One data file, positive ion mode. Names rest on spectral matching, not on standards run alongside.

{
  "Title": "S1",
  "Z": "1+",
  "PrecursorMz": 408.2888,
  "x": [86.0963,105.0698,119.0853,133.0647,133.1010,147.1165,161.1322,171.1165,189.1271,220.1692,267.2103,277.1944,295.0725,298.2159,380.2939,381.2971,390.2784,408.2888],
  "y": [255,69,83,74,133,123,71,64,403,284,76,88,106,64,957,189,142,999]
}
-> The ion is C27H38NO2+. Confidence 0.91. Elutes at 408 s.
Peaks: 86.0963 C5H12N+ | 105.0698 C8H9+ | 119.0853 C9H11+ | 133.0647 C9H9O+ | 133.1010 C10H13+ | 147.1165 C11H15+ | 161.1322 C12H17+ | 171.1165 C13H15+ | 189.1271 C13H17O+ | 220.1692 C14H22NO+ (loss of C13H16O) | 267.2103 C20H27+ (loss of C7H11NO2) | 277.1944 C21H25+ (loss of C6H13NO2) | 298.2159 C20H28NO+ (loss of C7H10O) | 380.2939 C26H38NO+ (loss of CO) | 390.2784 C27H36NO+ (loss of H2O) | 408.2888 C27H38NO2+ precursor

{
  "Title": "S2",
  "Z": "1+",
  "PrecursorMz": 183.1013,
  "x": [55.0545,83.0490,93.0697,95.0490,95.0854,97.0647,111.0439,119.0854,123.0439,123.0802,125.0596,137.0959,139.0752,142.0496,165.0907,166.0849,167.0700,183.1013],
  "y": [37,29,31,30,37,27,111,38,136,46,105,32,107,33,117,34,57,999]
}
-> The ion is C10H15O3+. Possibly formed in the source. Confidence 1.00. Elutes at 416 s.
Peaks: 55.0545 C4H7+ (loss of C6H8O3) | 83.0490 C5H7O+ (loss of C5H8O2) | 93.0697 C7H9+ (loss of C3H6O3) | 95.0490 C6H7O+ (loss of C4H8O2) | 95.0854 C7H11+ (loss of C3H4O3) | 97.0647 C6H9O+ (loss of C4H6O2) | 111.0439 C6H7O2+ (loss of C4H8O) | 119.0854 C9H11+ (loss of CH2O2 + H2O) | 123.0439 C7H7O2+ (loss of C3H8O) | 123.0802 C8H11O+ (loss of C2H4O2) | 125.0596 C7H9O2+ (loss of C3H6O) | 137.0959 C9H13O+ (loss of CH2O2) | 139.0752 C8H11O2+ (loss of C2H4O) | 165.0907 C10H13O2+ (loss of H2O) | 167.0700 C9H11O3+ (loss of CH4) | 183.1013 C10H15O3+ precursor

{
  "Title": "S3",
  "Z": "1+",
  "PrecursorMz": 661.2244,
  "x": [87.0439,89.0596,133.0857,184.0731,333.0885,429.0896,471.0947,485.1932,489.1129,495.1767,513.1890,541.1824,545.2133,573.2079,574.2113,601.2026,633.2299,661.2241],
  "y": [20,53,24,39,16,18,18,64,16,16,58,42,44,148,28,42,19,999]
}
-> [M+Na]+ of C34H38O12; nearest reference CC(=O)OC1(C)C(=O)C2=COC3(C=C2C(=C2C(=O)C(C)(OC(C)=O)C(=O)C4=COC5(CCCC(C)O5)CC42)C1=O)CCCC(C)O3, or a close isomer. Elutes at 414 s.
Peaks: 485.1932 C28H30NaO6+ (loss of C6H8O6) | 489.1129 C25H22NaO9+ (loss of C9H16O3) | 495.1767 C29H28NaO6+ (loss of C5H10O6) | 541.1824 C30H30NaO8+ (loss of C4H8O4) | 545.2133 C30H34NaO8+ (loss of C4H4O4) | 573.2079 C31H34NaO9+ (loss of C3H4O3) | 601.2026 C32H34NaO10+ (loss of C2H4O2) | 633.2299 C33H38NaO11+ (loss of CO) | 661.2241 C34H38NaO12+ precursor

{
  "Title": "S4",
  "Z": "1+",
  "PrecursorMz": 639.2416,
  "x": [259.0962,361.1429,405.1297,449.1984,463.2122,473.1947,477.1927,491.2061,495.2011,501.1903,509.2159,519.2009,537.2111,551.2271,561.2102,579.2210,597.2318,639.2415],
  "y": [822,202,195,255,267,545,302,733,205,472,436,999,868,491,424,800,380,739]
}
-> C34H38O12, [M+H]+, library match (level 2). SMILES CC(=O)OC1(C)C(=O)C2=COC3(C=C2C(=C2C(=O)C(C)(OC(C)=O)C(=O)C4=COC5(CCCC(C)O5)CC42)C1=O)CCCC(C)O3. Elutes at 380 s.
Peaks: 259.0962 C15H15O4+ | 361.1429 C23H21O4+ | 463.2122 C28H31O6+ (loss of C6H8O6) | 473.1947 C29H29O6+ (loss of C5H10O6) | 491.2061 C29H31O7+ (loss of C5H8O5) | 495.2011 C28H31O8+ (loss of C6H8O4) | 501.1903 C30H29O7+ (loss of C4H10O5) | 509.2159 C29H33O8+ (loss of C5H6O4) | 519.2009 C30H31O8+ (loss of C4H8O4) | 537.2111 C30H33O9+ (loss of C4H6O3) | 551.2271 C31H35O9+ (loss of C3H4O3) | 561.2102 C32H33O9+ (loss of C2H6O3) | 579.2210 C32H35O10+ (loss of C2H4O2) | 597.2318 C32H37O11+ (loss of C2H2O) | 639.2415 C34H39O12+ precursor

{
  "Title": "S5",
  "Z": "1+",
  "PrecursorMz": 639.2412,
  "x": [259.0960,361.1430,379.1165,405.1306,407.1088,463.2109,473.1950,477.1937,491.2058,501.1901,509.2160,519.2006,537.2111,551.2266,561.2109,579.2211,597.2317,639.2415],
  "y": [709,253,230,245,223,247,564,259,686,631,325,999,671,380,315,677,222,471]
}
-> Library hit: CC(=O)OC1(C)C(=O)C2=COC3(C=C2C(=C2C(=O)C(C)(OC(C)=O)C(=O)C4=COC5(CCCC(C)O5)CC42)C1=O)CCCC(C)O3; C34H38O12; [M+H]+. Elutes at 401 s.
Peaks: 259.0960 C15H15O4+ | 361.1430 C23H21O4+ | 379.1165 C22H19O6+ | 463.2109 C28H31O6+ (loss of C6H8O6) | 473.1950 C29H29O6+ (loss of C5H10O6) | 491.2058 C29H31O7+ (loss of C5H8O5) | 501.1901 C30H29O7+ (loss of C4H10O5) | 509.2160 C29H33O8+ (loss of C5H6O4) | 519.2006 C30H31O8+ (loss of C4H8O4) | 537.2111 C30H33O9+ (loss of C4H6O3) | 551.2266 C31H35O9+ (loss of C3H4O3) | 561.2109 C32H33O9+ (loss of C2H6O3) | 579.2211 C32H35O10+ (loss of C2H4O2) | 597.2317 C32H37O11+ (loss of C2H2O) | 639.2415 C34H39O12+ precursor

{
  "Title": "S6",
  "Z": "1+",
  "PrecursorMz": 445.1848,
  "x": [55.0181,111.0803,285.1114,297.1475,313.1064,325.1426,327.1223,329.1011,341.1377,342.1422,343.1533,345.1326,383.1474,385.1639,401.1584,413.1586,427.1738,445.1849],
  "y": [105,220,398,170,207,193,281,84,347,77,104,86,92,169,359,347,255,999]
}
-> The ion is C24H29O8+. Confidence 1.00. Elutes at 368 s.
Peaks: 55.0181 C3H3O+ | 111.0803 C7H11O+ | 285.1114 C17H17O4+ (loss of C7H12O4) | 297.1475 C19H21O3+ (loss of C5H8O5) | 313.1064 C18H17O5+ (loss of C6H12O3) | 325.1426 C20H21O4+ (loss of C4H8O4) | 327.1223 C19H19O5+ (loss of C5H10O3) | 329.1011 C18H17O6+ (loss of C6H12O2) | 341.1377 C20H21O5+ (loss of C4H8O3) | 343.1533 C20H23O5+ (loss of C4H6O3) | 345.1326 C19H21O6+ (loss of C5H8O2) | 383.1474 C22H23O6+ (loss of C2H6O2) | 385.1639 C22H25O6+ (loss of C2H4O2) | 401.1584 C22H25O7+ (loss of C2H4O) | 413.1586 C23H25O7+ (loss of CH4O) | 427.1738 C24H27O7+ (loss of H2O) | 445.1849 C24H29O8+ precursor

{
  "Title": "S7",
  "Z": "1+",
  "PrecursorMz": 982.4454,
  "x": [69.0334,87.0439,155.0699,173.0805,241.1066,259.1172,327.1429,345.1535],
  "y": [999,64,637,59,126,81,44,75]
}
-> Likely formula C44H68O23 ([M+NH4]+, ion C44H72NO23+). Confidence 0.92. Elutes at 377 s.
Possible structures for C44H68O23 [M+NH4]+ (probability): CC(O)CC(=O)OC(C)CC(=O)OC(C)CC(=O)OC(C)CC(=O)OC(C)CC(=O)OC(C)CC(=O)OC(C)CC(=O)OC(C)CC(=O)OC(C)CC(=O)OC(C)CC(=O)OC(C)CC(=O)O (in silico), p=0.19 | none of these, p=0.81
Peaks: 69.0334 C4H5O+ | 87.0439 C4H7O2+ | 155.0699 C8H11O3+ | 173.0805 C8H13O4+ | 241.1066 C12H17O5+ | 259.1172 C12H19O6+ | 327.1429 C16H23O7+ | 345.1535 C16H25O8+

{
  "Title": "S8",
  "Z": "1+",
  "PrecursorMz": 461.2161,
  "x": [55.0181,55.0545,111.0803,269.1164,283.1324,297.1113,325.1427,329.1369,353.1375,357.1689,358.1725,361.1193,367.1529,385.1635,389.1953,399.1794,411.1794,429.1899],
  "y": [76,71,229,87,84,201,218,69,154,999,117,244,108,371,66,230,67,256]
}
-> The ion is C25H33O8+. Confidence 0.98. Elutes at 409 s.
Peaks: 55.0181 C3H3O+ | 55.0545 C4H7+ | 111.0803 C7H11O+ | 269.1164 C17H17O3+ (loss of C8H16O5) | 283.1324 C18H19O3+ (loss of C7H14O5) | 297.1113 C18H17O4+ (loss of C7H16O4) | 325.1427 C20H21O4+ (loss of C5H12O4) | 329.1369 C19H21O5+ (loss of C6H12O3) | 357.1689 C21H25O5+ (loss of C4H8O3) | 367.1529 C22H23O5+ (loss of C3H10O3) | 385.1635 C22H25O6+ (loss of C3H8O2) | 389.1953 C22H29O6+ (loss of C3H4O2) | 399.1794 C23H27O6+ (loss of C2H6O2) | 411.1794 C24H27O6+ (loss of CH6O2) | 429.1899 C24H29O7+ (loss of CH4O)

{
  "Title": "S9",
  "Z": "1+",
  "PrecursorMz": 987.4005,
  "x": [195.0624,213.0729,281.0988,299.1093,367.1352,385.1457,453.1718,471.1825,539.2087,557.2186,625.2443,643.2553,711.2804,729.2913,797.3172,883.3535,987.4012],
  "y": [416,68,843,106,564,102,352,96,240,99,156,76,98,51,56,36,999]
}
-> Likely formula C44H68O23 ([M+Na]+, ion C44H68NaO23+). Confidence 0.95. Elutes at 376 s.
Possible structures for C44H68O23 [M+Na]+ (probability): CC(O)CC(=O)OC(C)CC(=O)OC(C)CC(=O)OC(C)CC(=O)OC(C)CC(=O)OC(C)CC(=O)OC(C)CC(=O)OC(C)CC(=O)OC(C)CC(=O)OC(C)CC(=O)OC(C)CC(=O)O (in silico), p=0.22 | none of these, p=0.78
Peaks: 195.0624 C8H12NaO4+ | 213.0729 C8H14NaO5+ | 281.0988 C12H18NaO6+ | 299.1093 C12H20NaO7+ | 367.1352 C16H24NaO8+ | 385.1457 C16H26NaO9+ | 453.1718 C20H30NaO10+ | 471.1825 C20H32NaO11+ | 557.2186 C24H38NaO13+ | 625.2443 C28H42NaO14+ | 643.2553 C28H44NaO15+ | 711.2804 C32H48NaO16+ | 729.2913 C32H50NaO17+ | 797.3172 C36H54NaO18+ (loss of C8H14O5) | 883.3535 C40H60NaO20+ (loss of C4H8O3) | 987.4012 C44H68NaO23+ precursor

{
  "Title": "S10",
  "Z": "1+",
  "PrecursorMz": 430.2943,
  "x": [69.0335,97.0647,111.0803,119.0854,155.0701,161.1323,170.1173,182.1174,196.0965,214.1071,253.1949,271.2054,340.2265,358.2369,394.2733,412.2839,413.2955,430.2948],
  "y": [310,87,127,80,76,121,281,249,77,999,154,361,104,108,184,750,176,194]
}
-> C26H39NO4, [M+H]+: CCC(C)c1c(O)c(C(=O)C2C3C(C)CC(C)CC3C=CC2C2(C)OC2C)c(O)n1C or an isomer (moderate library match). Elutes at 375 s.
Peaks: 97.0647 C6H9O+ | 119.0854 C9H11+ | 161.1323 C12H17+ | 170.1173 C9H16NO2+ | 182.1174 C10H16NO2+ | 196.0965 C10H14NO3+ | 214.1071 C10H16NO4+ | 340.2265 C22H30NO2+ (loss of C4H10O2) | 358.2369 C22H32NO3+ (loss of C4H8O) | 394.2733 C26H36NO2+ (loss of 2 H2O) | 412.2839 C26H38NO3+ (loss of H2O) | 430.2948 C26H40NO4+ precursor

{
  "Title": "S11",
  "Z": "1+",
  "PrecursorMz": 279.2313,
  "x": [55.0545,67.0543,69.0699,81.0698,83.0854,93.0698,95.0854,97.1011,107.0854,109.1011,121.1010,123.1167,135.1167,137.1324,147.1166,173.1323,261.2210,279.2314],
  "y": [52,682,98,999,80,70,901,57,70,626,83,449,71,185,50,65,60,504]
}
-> The ion is C18H31O2+. Possibly formed in the source. Confidence 1.00. Elutes at 379 s.
Peaks: 55.0545 C4H7+ | 67.0543 C5H7+ | 69.0699 C5H9+ | 81.0698 C6H9+ (loss of C12H22O2) | 83.0854 C6H11+ (loss of C12H20O2) | 93.0698 C7H9+ (loss of C11H22O2) | 95.0854 C7H11+ (loss of C11H20O2) | 97.1011 C7H13+ (loss of C11H18O2) | 107.0854 C8H11+ (loss of C10H20O2) | 109.1011 C8H13+ (loss of C10H18O2) | 121.1010 C9H13+ (loss of C9H18O2) | 123.1167 C9H15+ (loss of C9H16O2) | 135.1167 C10H15+ (loss of C8H16O2) | 137.1324 C10H17+ (loss of C8H14O2) | 147.1166 C11H15+ (loss of C7H16O2) | 261.2210 C18H29O+ (loss of H2O) | 279.2314 C18H31O2+ precursor

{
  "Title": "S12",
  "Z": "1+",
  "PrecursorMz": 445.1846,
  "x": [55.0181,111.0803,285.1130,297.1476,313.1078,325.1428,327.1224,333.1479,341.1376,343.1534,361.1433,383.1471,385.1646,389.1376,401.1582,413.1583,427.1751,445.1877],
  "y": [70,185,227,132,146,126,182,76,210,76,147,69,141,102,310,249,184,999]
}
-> Likely formula C24H28O8 ([M+H]+, ion C24H29O8+). Confidence 0.92. Elutes at 379 s.
Peaks: 55.0181 C3H3O+ | 111.0803 C7H11O+ | 297.1476 C19H21O3+ (loss of C5H8O5) | 313.1078 C18H17O5+ (loss of C6H12O3) | 325.1428 C20H21O4+ (loss of C4H8O4) | 327.1224 C19H19O5+ (loss of C5H10O3) | 333.1479 C22H21O3+ (loss of C2H8O5) | 341.1376 C20H21O5+ (loss of C4H8O3) | 343.1534 C20H23O5+ (loss of C4H6O3) | 361.1433 C23H21O4+ (loss of CH8O4) | 383.1471 C22H23O6+ (loss of C2H6O2) | 385.1646 C22H25O6+ (loss of C2H4O2) | 401.1582 C22H25O7+ (loss of C2H4O) | 413.1583 C23H25O7+ (loss of CH4O) | 427.1751 C24H27O7+ (loss of H2O) | 445.1877 C24H29O8+ precursor

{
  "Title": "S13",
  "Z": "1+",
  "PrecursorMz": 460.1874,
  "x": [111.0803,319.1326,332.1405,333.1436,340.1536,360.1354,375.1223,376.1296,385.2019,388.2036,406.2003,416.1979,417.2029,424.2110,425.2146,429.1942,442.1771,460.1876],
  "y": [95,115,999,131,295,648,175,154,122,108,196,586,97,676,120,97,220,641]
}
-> Likely formula C25H30ClNO5 ([M+H]+, ion C25H31ClNO5+). Confidence 0.97. Elutes at 374 s.
Possible structures for C25H30ClNO5 [M+H]+ (probability): CCC(C)C=CC1=CC2=C(Cl)C(=O)C3(C)OC(=O)C(C(=O)C(C)CC)=C3C2=CN1CCO (in silico), p=0.14 | none of these, p=0.86
Peaks: 111.0803 C7H11O+ | 319.1326 C18H22ClNO2+• | 332.1405 C19H23ClNO2+ (loss of C6H8O3) | 340.1536 C20H22NO4+ (loss of C5H9ClO) | 360.1354 C20H23ClNO3+ (loss of C5H8O2) | 375.1223 C20H22ClNO4+• | 376.1296 C20H23ClNO4+ (loss of C5H8O) | 385.2019 C23H29O5+ (loss of C2H2ClN) | 388.2036 C23H31ClNO2+ (loss of C2O3) | 406.2003 C25H28NO4+ (loss of H3ClO) | 416.1979 C24H31ClNO3+ (loss of CO2) | 424.2110 C25H30NO5+ (loss of HCl) | 442.1771 C25H29ClNO4+ (loss of H2O) | 460.1876 C25H31ClNO5+ precursor

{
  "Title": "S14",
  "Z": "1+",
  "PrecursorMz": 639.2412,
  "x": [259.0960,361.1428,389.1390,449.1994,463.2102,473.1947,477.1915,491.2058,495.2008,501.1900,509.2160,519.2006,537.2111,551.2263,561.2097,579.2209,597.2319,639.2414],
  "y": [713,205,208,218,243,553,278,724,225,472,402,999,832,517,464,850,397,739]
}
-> Level 2: C34H38O12 | [M+H]+ | CC(=O)OC1(C)C(=O)C2=COC3(C=C2C(=C2C(=O)C(C)(OC(C)=O)C(=O)C4=COC5(CCCC(C)O5)CC42)C1=O)CCCC(C)O3. Elutes at 391 s.
Peaks: 259.0960 C15H15O4+ | 361.1428 C23H21O4+ | 389.1390 C24H21O5+ | 463.2102 C28H31O6+ (loss of C6H8O6) | 473.1947 C29H29O6+ (loss of C5H10O6) | 477.1915 C28H29O7+ (loss of C6H10O5) | 491.2058 C29H31O7+ (loss of C5H8O5) | 495.2008 C28H31O8+ (loss of C6H8O4) | 501.1900 C30H29O7+ (loss of C4H10O5) | 509.2160 C29H33O8+ (loss of C5H6O4) | 519.2006 C30H31O8+ (loss of C4H8O4) | 537.2111 C30H33O9+ (loss of C4H6O3) | 551.2263 C31H35O9+ (loss of C3H4O3) | 561.2097 C32H33O9+ (loss of C2H6O3) | 579.2209 C32H35O10+ (loss of C2H4O2) | 597.2319 C32H37O11+ (loss of C2H2O) | 639.2414 C34H39O12+ precursor

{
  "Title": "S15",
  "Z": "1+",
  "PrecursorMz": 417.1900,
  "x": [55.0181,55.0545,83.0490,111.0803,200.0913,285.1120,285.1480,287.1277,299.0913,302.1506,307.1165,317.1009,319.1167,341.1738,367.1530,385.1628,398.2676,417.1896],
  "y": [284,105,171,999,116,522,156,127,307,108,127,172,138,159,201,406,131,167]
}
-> Likely formula C23H28O7 ([M+H]+, ion C23H29O7+). Confidence 0.82. Elutes at 394 s.
Peaks: 55.0181 C3H3O+ | 55.0545 C4H7+ | 83.0490 C5H7O+ | 111.0803 C7H11O+ | 285.1120 C17H17O4+ (loss of C6H12O3) | 285.1480 C18H21O3+ (loss of C5H8O4) | 287.1277 C17H19O4+ (loss of C6H10O3) | 299.0913 C17H15O5+ (loss of C6H14O2) | 302.1506 C18H22O4+• | 307.1165 C16H19O6+ (loss of C7H10O) | 317.1009 C17H17O6+ (loss of C6H12O) | 319.1167 C17H19O6+ (loss of C6H10O) | 341.1738 C21H25O4+ (loss of C2H4O3) | 367.1530 C22H23O5+ (loss of CH6O2) | 385.1628 C22H25O6+ (loss of CH4O) | 417.1896 C23H29O7+ precursor

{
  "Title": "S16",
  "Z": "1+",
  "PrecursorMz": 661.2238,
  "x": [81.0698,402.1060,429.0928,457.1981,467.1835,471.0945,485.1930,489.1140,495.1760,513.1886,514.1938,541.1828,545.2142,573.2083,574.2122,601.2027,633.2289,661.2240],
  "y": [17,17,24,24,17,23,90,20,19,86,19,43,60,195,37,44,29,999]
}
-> [M+Na]+ of C34H38O12; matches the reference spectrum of CC(=O)OC1(C)C(=O)C2=COC3(C=C2C(=C2C(=O)C(C)(OC(C)=O)C(=O)C4=COC5(CCCC(C)O5)CC42)C1=O)CCCC(C)O3. Elutes at 371 s.
Peaks: 81.0698 C6H9+ | 429.0928 C23H18NaO7+ | 457.1981 C27H30NaO5+ | 485.1930 C28H30NaO6+ (loss of C6H8O6) | 489.1140 C25H22NaO9+ (loss of C9H16O3) | 495.1760 C29H28NaO6+ (loss of C5H10O6) | 573.2083 C31H34NaO9+ (loss of C3H4O3) | 601.2027 C32H34NaO10+ (loss of C2H4O2) | 633.2289 C33H38NaO11+ (loss of CO) | 661.2240 C34H38NaO12+ precursor

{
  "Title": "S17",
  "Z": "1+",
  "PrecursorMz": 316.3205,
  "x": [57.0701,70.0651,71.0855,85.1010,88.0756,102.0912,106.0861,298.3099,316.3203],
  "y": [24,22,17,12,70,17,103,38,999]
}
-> The ion is C19H42NO2+. Confidence 1.00. Elutes at 371 s.
Peaks: 57.0701 C4H9+ | 71.0855 C5H11+ | 85.1010 C6H13+ | 298.3099 C19H40NO+ (loss of H2O) | 316.3203 C19H42NO2+ precursor

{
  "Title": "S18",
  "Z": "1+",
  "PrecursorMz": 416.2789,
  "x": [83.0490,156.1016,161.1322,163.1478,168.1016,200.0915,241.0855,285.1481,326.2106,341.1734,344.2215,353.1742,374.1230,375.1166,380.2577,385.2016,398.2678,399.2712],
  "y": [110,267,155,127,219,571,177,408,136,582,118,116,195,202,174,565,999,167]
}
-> The ion is C25H38NO4+. Confidence 0.99. Elutes at 418 s.
Possible structures for C25H37NO4 [M+H]+ (probability): Phomacin C, CC1=CC2C=C(C)C(C)C3C(CC(C)C)NC(=O)C23C(=O)C=CC(O)CC(CO)C1, p=0.14 | Phomacin D, CC1=CC2C=C(C)C(C)C3C(CC(C)C)NC(=O)C23C(=O)CCC(=O)CC(CO)C1, p=0.05 | 16-hydroxymethylaspergillin PZ, CC1=CC2C3C(CC(=O)C24C(=O)NC(CC(C)C)C4C1C)C1CC(CO)CC3(C)O1, p=0.04 | none of these, p=0.77
Peaks: 83.0490 C5H7O+ | 156.1016 C8H14NO2+ | 161.1322 C12H17+ | 163.1478 C12H19+ | 168.1016 C9H14NO2+ | 200.0915 C9H14NO4+ | 285.1481 C18H21O3+ (loss of C7H17NO) | 326.2106 C21H28NO2+ (loss of C4H10O2) | 344.2215 C21H30NO3+ (loss of C4H8O) | 380.2577 C25H34NO2+ (loss of 2 H2O) | 398.2678 C25H36NO3+ (loss of H2O)

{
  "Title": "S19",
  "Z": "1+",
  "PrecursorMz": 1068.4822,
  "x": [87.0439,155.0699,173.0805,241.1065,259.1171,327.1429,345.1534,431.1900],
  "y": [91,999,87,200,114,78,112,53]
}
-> Likely formula C48H74O25 ([M+NH4]+, ion C48H78NO25+). Class: Carboxylic acids and derivatives. Confidence 0.90. Elutes at 389 s.
Possible structures for C48H74O25 [M+NH4]+ (probability): CC(O)CC(=O)OC(C)CC(=O)OC(C)CC(=O)OC(C)CC(=O)OC(C)CC(=O)OC(C)CC(=O)OC(C)CC(=O)OC(C)CC(=O)OC(C)CC(=O)OC(C)CC(=O)OC(C)CC(=O)OC(C)CC(=O)O (in silico), p=0.21 | none of these, p=0.79
Peaks: 87.0439 C4H7O2+ | 155.0699 C8H11O3+ | 173.0805 C8H13O4+ | 241.1065 C12H17O5+ | 259.1171 C12H19O6+ | 327.1429 C16H23O7+ | 345.1534 C16H25O8+ | 431.1900 C20H31O10+

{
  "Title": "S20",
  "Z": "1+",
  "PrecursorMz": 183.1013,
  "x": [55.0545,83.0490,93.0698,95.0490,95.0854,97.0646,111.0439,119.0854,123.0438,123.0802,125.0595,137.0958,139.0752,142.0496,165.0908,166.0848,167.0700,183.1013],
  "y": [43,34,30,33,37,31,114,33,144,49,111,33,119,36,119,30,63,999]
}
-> The ion is C10H15O3+. Possibly formed in the source. Confidence 1.00. Elutes at 405 s.
Peaks: 55.0545 C4H7+ (loss of C6H8O3) | 83.0490 C5H7O+ (loss of C5H8O2) | 93.0698 C7H9+ (loss of C3H6O3) | 95.0490 C6H7O+ (loss of C4H8O2) | 95.0854 C7H11+ (loss of C3H4O3) | 97.0646 C6H9O+ (loss of C4H6O2) | 111.0439 C6H7O2+ (loss of C4H8O) | 119.0854 C9H11+ (loss of CH2O2 + H2O) | 123.0438 C7H7O2+ (loss of C3H8O) | 123.0802 C8H11O+ (loss of C2H4O2) | 125.0595 C7H9O2+ (loss of C3H6O) | 137.0958 C9H13O+ (loss of CH2O2) | 139.0752 C8H11O2+ (loss of C2H4O) | 165.0908 C10H13O2+ (loss of H2O) | 167.0700 C9H11O3+ (loss of CH4) | 183.1013 C10H15O3+ precursor

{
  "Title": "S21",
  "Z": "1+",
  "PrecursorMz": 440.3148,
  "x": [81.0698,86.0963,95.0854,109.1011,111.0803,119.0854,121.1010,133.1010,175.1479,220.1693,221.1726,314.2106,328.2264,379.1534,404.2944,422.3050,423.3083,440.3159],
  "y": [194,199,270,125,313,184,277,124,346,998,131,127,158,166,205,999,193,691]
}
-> The ion is C28H42NO3+. Confidence 0.98. Elutes at 414 s.
Peaks: 81.0698 C6H9+ | 86.0963 C5H12N+ | 95.0854 C7H11+ | 109.1011 C8H13+ | 111.0803 C7H11O+ | 119.0854 C9H11+ | 121.1010 C9H13+ | 133.1010 C10H13+ | 175.1479 C13H19+ | 220.1693 C14H22NO+ | 314.2106 C20H28NO2+ (loss of C8H14O) | 328.2264 C21H30NO2+ (loss of C7H12O) | 404.2944 C28H38NO+ (loss of 2 H2O) | 422.3050 C28H40NO2+ (loss of H2O) | 440.3159 C28H42NO3+ precursor

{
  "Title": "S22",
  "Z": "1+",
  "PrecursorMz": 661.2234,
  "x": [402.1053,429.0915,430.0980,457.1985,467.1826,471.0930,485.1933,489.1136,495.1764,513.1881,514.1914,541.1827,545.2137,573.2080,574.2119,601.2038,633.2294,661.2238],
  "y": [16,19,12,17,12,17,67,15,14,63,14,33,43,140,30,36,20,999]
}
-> [M+Na]+ of C34H38O12; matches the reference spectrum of CC(=O)OC1(C)C(=O)C2=COC3(C=C2C(=C2C(=O)C(C)(OC(C)=O)C(=O)C4=COC5(CCCC(C)O5)CC42)C1=O)CCCC(C)O3. Elutes at 392 s.
Peaks: 402.1053 C22H19NaO6+• | 485.1933 C28H30NaO6+ (loss of C6H8O6) | 489.1136 C25H22NaO9+ (loss of C9H16O3) | 495.1764 C29H28NaO6+ (loss of C5H10O6) | 545.2137 C30H34NaO8+ (loss of C4H4O4) | 573.2080 C31H34NaO9+ (loss of C3H4O3) | 601.2038 C32H34NaO10+ (loss of C2H4O2) | 633.2294 C33H38NaO11+ (loss of CO) | 661.2238 C34H38NaO12+ precursor

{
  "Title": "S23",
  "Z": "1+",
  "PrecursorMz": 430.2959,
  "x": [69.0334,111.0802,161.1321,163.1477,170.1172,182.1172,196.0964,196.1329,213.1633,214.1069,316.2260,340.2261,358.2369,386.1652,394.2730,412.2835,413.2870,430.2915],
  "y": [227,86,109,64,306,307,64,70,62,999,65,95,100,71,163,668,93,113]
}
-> Level 3: C26H39NO4 | [M+H]+ | C12C(C)CC(C)CC1C=CC(C1(C)OC1C)C2C(=O)c1c(O)c(C(C)CC)n(C)c1O or isomer. Elutes at 399 s.
Peaks: 161.1321 C12H17+ | 163.1477 C12H19+ | 170.1172 C9H16NO2+ | 182.1172 C10H16NO2+ | 196.0964 C10H14NO3+ | 196.1329 C11H18NO2+ | 213.1633 C16H21+ | 214.1069 C10H16NO4+ | 316.2260 C20H30NO2+ (loss of C6H10O2) | 340.2261 C22H30NO2+ (loss of C4H10O2) | 358.2369 C22H32NO3+ (loss of C4H8O) | 394.2730 C26H36NO2+ (loss of 2 H2O) | 412.2835 C26H38NO3+ (loss of H2O) | 430.2915 C26H40NO4+ precursor

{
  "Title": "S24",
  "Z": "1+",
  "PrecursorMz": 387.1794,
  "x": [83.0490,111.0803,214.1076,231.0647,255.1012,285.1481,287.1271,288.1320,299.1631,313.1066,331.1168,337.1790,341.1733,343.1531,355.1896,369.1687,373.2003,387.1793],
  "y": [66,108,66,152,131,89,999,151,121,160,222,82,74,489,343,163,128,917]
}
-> The ion is C22H27O6+. Confidence 0.99. Elutes at 393 s.
Peaks: 83.0490 C5H7O+ | 111.0803 C7H11O+ | 231.0647 C13H11O4+ (loss of C9H16O2) | 255.1012 C16H15O3+ (loss of C6H12O3) | 285.1481 C18H21O3+ (loss of C4H6O3) | 287.1271 C17H19O4+ (loss of C5H8O2) | 299.1631 C19H23O3+ (loss of C3H4O3) | 313.1066 C18H17O5+ (loss of C4H10O) | 331.1168 C18H19O6+ (loss of C4H8) | 341.1733 C21H25O4+ (loss of CH2O2) | 343.1531 C20H23O5+ (loss of C2H4O) | 369.1687 C22H25O5+ (loss of H2O) | 387.1793 C22H27O6+ precursor

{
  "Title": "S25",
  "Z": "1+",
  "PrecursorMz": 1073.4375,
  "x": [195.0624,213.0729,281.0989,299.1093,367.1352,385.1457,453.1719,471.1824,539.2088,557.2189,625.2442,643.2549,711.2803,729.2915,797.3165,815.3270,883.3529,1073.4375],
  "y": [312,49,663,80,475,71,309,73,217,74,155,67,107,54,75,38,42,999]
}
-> Likely formula C48H74O25 ([M+Na]+, ion C48H74NaO25+). Confidence 0.92. Elutes at 388 s.
Possible structures for C48H74O25 [M+Na]+ (probability): CC(O)CC(=O)OC(C)CC(=O)OC(C)CC(=O)OC(C)CC(=O)OC(C)CC(=O)OC(C)CC(=O)OC(C)CC(=O)OC(C)CC(=O)OC(C)CC(=O)OC(C)CC(=O)OC(C)CC(=O)OC(C)CC(=O)O (in silico), p=0.22 | none of these, p=0.78
Peaks: 195.0624 C8H12NaO4+ | 213.0729 C8H14NaO5+ | 281.0989 C12H18NaO6+ | 299.1093 C12H20NaO7+ | 367.1352 C16H24NaO8+ | 385.1457 C16H26NaO9+ | 453.1719 C20H30NaO10+ | 471.1824 C20H32NaO11+ | 625.2442 C28H42NaO14+ | 643.2549 C28H44NaO15+ | 711.2803 C32H48NaO16+ | 729.2915 C32H50NaO17+ | 797.3165 C36H54NaO18+ | 815.3270 C36H56NaO19+ | 883.3529 C40H60NaO20+ (loss of C8H14O5) | 1073.4375 C48H74NaO25+ precursor

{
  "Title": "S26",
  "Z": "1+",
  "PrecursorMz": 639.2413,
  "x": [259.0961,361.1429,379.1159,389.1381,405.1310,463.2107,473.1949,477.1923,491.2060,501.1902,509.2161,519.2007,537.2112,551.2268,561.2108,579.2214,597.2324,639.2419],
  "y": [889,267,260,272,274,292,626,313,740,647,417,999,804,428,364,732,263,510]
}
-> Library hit: O=C(C)OC1(C)C(=O)C2=COC3(CCCC(C)O3)CC2C(=C2C(=O)C(C)(OC(C)=O)C(=O)C3=COC4(C=C32)CCCC(C)O4)C1=O; C34H38O12; [M+H]+. Elutes at 370 s.
Peaks: 259.0961 C15H15O4+ | 361.1429 C23H21O4+ | 379.1159 C22H19O6+ | 389.1381 C24H21O5+ | 405.1310 C24H21O6+ | 463.2107 C28H31O6+ (loss of C6H8O6) | 473.1949 C29H29O6+ (loss of C5H10O6) | 491.2060 C29H31O7+ (loss of C5H8O5) | 501.1902 C30H29O7+ (loss of C4H10O5) | 509.2161 C29H33O8+ (loss of C5H6O4) | 519.2007 C30H31O8+ (loss of C4H8O4) | 537.2112 C30H33O9+ (loss of C4H6O3) | 551.2268 C31H35O9+ (loss of C3H4O3) | 561.2108 C32H33O9+ (loss of C2H6O3) | 579.2214 C32H35O10+ (loss of C2H4O2) | 597.2324 C32H37O11+ (loss of C2H2O) | 639.2419 C34H39O12+ precursor

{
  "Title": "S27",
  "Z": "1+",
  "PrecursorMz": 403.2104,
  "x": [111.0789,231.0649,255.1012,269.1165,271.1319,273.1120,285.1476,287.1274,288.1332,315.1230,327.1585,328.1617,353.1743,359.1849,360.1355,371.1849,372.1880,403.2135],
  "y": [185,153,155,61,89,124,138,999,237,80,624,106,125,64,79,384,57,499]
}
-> Likely formula C23H30O6 ([M+H]+, ion C23H31O6+). Confidence 0.98. Elutes at 378 s.
Peaks: 231.0649 C13H11O4+ (loss of C10H20O2) | 255.1012 C16H15O3+ (loss of C7H16O3) | 269.1165 C17H17O3+ (loss of C6H14O3) | 271.1319 C17H19O3+ (loss of C6H12O3) | 273.1120 C16H17O4+ (loss of C7H14O2) | 285.1476 C18H21O3+ (loss of C5H10O3) | 287.1274 C17H19O4+ (loss of C6H12O2) | 315.1230 C18H19O5+ (loss of C5H12O) | 327.1585 C20H23O4+ (loss of C3H8O2) | 353.1743 C22H25O4+ (loss of CH6O2) | 359.1849 C21H27O5+ (loss of C2H4O) | 371.1849 C22H27O5+ (loss of CH4O) | 403.2135 C23H31O6+ precursor

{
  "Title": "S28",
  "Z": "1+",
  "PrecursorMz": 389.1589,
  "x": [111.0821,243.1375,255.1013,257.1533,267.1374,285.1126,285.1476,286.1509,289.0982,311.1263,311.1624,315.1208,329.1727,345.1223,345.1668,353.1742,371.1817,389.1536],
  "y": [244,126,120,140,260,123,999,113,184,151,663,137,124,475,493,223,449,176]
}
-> The ion is C21H25O7+. Confidence 0.92. Elutes at 374 s.
Peaks: 243.1375 C16H19O2+ (loss of C5H6O5) | 255.1013 C16H15O3+ (loss of C5H10O4) | 257.1533 C17H21O2+ (loss of C4H4O5) | 267.1374 C18H19O2+ (loss of C3H6O5) | 285.1126 C17H17O4+ (loss of C4H8O3) | 285.1476 C18H21O3+ (loss of C3H4O4) | 311.1263 C19H19O4+ (loss of C2H6O3) | 311.1624 C20H23O3+ (loss of CH2O4)

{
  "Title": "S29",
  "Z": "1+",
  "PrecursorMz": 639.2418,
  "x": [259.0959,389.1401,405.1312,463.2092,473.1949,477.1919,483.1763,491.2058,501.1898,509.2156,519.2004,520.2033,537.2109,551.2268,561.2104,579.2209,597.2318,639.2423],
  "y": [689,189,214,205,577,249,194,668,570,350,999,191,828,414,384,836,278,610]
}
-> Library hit: CC(=O)OC1(C)C(=O)C2=COC3(C=C2C(=C2C(=O)C(C)(OC(C)=O)C(=O)C4=COC5(CCCC(C)O5)CC42)C1=O)CCCC(C)O3; C34H38O12; [M+H]+. Elutes at 412 s.
Peaks: 259.0959 C15H15O4+ | 405.1312 C24H21O6+ | 463.2092 C28H31O6+ (loss of C6H8O6) | 473.1949 C29H29O6+ (loss of C5H10O6) | 477.1919 C28H29O7+ (loss of C6H10O5) | 491.2058 C29H31O7+ (loss of C5H8O5) | 501.1898 C30H29O7+ (loss of C4H10O5) | 509.2156 C29H33O8+ (loss of C5H6O4) | 519.2004 C30H31O8+ (loss of C4H8O4) | 537.2109 C30H33O9+ (loss of C4H6O3) | 551.2268 C31H35O9+ (loss of C3H4O3) | 561.2104 C32H33O9+ (loss of C2H6O3) | 579.2209 C32H35O10+ (loss of C2H4O2) | 597.2318 C32H37O11+ (loss of C2H2O) | 639.2423 C34H39O12+ precursor

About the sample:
Sample origin: Alternaria
Instrument: Q Exactive
Preparation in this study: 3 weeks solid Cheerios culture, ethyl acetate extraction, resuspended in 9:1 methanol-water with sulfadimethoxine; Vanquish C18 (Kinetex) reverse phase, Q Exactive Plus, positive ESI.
Time: 3 weeks
Extract: ethyl acetate
Material: fungal culture extract
Method: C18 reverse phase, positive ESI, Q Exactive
Data set: Chemical and Genetic Fungal Diversity
